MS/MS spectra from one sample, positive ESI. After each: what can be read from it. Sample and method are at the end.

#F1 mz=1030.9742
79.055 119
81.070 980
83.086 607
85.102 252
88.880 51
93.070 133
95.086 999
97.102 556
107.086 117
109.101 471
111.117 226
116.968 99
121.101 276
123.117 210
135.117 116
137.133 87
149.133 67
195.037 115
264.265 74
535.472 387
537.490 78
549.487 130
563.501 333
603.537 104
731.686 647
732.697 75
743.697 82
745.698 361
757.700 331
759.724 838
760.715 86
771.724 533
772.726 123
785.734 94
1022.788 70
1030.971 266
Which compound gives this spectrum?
Ion formula C66H128NO6+; adduct and structure open. Likely class: Glycerolipids. Eluted at 1219 s.
Annotated peaks: 79.055 C6H7+; 81.070 C6H9+; 83.086 C6H11+; 85.102 C6H13+; 93.070 C7H9+; 95.086 C7H11+; 97.102 C7H13+; 107.086 C8H11+; 109.101 C8H13+; 111.117 C8H15+; 121.101 C9H13+; 123.117 C9H15+; 135.117 C10H15+; 137.133 C10H17+; 149.133 C11H17+; 603.537 C39H71O4+; 745.698 C48H91NO4+•; 759.724 C50H95O4+; 771.724 C51H95O4+; 1030.971 C66H128NO6+ precursor

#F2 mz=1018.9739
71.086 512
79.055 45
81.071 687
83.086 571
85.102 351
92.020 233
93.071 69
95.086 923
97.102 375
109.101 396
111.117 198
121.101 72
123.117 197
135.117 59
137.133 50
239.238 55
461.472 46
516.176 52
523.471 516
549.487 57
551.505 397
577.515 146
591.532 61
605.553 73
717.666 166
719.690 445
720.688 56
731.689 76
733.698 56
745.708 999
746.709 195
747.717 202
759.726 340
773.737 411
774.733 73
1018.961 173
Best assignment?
Tentative composition C65H128NO6+. Eluted at 1228 s.
Annotated peaks: 71.086 C5H11+; 79.055 C6H7+; 81.071 C6H9+; 83.086 C6H11+; 85.102 C6H13+; 93.071 C7H9+; 95.086 C7H11+; 97.102 C7H13+; 109.101 C8H13+; 111.117 C8H15+; 121.101 C9H13+; 123.117 C9H15+; 135.117 C10H15+; 137.133 C10H17+; 239.238 C16H31O+; 461.472 C32H61O+; 605.553 C39H73O4+; 717.666 C46H87NO4+•; 720.688 C46H90NO4+; 745.708 C49H93O4+; 759.726 C50H95O4+

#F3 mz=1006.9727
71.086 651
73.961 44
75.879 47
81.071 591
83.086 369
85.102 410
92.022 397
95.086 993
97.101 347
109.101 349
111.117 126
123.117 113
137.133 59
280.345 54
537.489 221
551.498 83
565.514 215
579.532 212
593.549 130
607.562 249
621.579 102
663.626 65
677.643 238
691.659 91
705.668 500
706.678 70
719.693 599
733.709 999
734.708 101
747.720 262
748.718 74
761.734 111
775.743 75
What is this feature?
Ion formula C64H128NO6+; adduct and structure open. Likely class: Glycerolipids. Eluted at 1234 s.
Annotated peaks: 71.086 C5H11+; 81.071 C6H9+; 83.086 C6H11+; 85.102 C6H13+; 95.086 C7H11+; 97.101 C7H13+; 109.101 C8H13+; 111.117 C8H15+; 123.117 C9H15+; 137.133 C10H17+; 719.693 C47H91O4+; 733.709 C48H93O4+; 748.718 C48H94NO4+

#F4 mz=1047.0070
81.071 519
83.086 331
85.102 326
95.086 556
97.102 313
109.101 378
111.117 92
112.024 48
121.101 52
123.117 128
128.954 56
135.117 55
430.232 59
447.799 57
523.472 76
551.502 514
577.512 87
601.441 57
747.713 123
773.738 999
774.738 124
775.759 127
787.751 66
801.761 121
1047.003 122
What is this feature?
Ion C67H132NO6+, likely [M+NH4]+ of C67H128O6; structure open. Likely class: Glycerolipids. Eluted at 1243 s.
Annotated peaks: 81.071 C6H9+; 83.086 C6H11+; 85.102 C6H13+; 95.086 C7H11+; 97.102 C7H13+; 109.101 C8H13+; 111.117 C8H15+; 121.101 C9H13+; 123.117 C9H15+; 135.117 C10H15+; 773.738 C51H97O4+; 774.738 C50H96NO4+; 775.759 C51H99O4+; 801.761 C52H99NO4+•; 1047.003 C67H132NO6+ precursor

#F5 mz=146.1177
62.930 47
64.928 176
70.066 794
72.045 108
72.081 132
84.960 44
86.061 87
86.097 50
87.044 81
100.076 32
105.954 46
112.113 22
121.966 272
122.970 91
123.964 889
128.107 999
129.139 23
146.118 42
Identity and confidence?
Ion formula C7H16NO2+; adduct and structure open. Eluted at 1300 s.
Annotated peaks: 70.066 C4H8N+ (loss of C3H8O2); 72.045 C3H6NO+ (loss of C4H10O); 72.081 C4H10N+ (loss of C3H6O2); 86.061 C4H8NO+ (loss of C3H8O); 86.097 C5H12N+ (loss of C2H4O2); 87.044 C4H7O2+ (loss of C3H9N); 128.107 C7H14NO+ (loss of H2O); 146.118 C7H16NO2+ precursor

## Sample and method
Organism or sample type: Homo sapiens
Acquired on: Q-Exactive MS
Study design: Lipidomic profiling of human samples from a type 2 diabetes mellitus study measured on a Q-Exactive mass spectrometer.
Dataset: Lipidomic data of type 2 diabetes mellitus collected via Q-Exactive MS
Tags: metabolomics
MassIVE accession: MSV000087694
